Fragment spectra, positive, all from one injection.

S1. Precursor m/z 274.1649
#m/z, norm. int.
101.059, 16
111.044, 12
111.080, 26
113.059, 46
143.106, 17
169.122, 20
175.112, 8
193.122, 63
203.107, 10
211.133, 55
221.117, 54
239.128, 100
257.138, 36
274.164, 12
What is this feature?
The ion is C13H24NO5+. Elutes at 4.7 min.

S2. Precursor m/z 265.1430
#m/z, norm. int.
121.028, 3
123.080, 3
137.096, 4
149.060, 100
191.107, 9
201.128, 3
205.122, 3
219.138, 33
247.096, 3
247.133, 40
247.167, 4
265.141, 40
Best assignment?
The ion is C15H21O4+. Elutes at 5.1 min.

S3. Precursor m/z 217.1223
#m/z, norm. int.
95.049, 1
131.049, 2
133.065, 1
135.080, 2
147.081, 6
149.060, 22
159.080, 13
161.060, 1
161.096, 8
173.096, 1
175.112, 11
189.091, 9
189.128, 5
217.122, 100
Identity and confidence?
The ion is C14H17O2+. Elutes at 6.5 min.

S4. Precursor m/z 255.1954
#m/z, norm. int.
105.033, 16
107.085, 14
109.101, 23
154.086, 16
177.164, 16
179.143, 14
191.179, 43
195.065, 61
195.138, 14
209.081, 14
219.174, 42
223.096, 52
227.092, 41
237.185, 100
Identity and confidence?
Ion C15H27O3+, likely [M+H]+ of C15H26O3; structure open. Elutes at 7.2 min.

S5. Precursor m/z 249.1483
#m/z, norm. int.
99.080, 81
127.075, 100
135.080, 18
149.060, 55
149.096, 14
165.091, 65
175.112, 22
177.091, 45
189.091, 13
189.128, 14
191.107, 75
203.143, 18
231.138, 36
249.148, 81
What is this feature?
The ion is C15H21O3+. Elutes at 7.3 min.

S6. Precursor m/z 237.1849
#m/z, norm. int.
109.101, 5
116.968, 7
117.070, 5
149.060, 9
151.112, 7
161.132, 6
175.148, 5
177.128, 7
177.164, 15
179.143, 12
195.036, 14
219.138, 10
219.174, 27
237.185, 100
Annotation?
Ion C15H25O2+, likely [M+H]+ of C15H24O2; structure open. Elutes at 7.4 min.
Candidates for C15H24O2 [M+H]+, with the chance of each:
- 0.21 Isoacoron, CC1CCC2(CC1=O)C(C)CC(=O)C2C(C)C
- 0.79 not listed

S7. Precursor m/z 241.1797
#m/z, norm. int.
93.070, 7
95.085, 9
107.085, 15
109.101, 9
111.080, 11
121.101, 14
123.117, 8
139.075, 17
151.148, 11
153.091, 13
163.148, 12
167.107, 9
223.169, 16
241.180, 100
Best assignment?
The ion is C14H25O3+. Elutes at 9.0 min.

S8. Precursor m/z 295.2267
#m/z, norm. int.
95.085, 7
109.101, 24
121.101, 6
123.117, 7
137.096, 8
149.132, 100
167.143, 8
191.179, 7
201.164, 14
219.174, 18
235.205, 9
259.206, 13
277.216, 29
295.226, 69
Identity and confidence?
The ion is C18H31O3+. Elutes at 10.3 min.

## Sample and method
Organism: Homo sapiens
Mass spectrometer: LTQ Orbitrap Velos
Method: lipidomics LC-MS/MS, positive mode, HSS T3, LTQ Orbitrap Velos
Time: 0 h
Treatment: icMERS-CoV infection
Material: primary lung fibroblasts
Dataset: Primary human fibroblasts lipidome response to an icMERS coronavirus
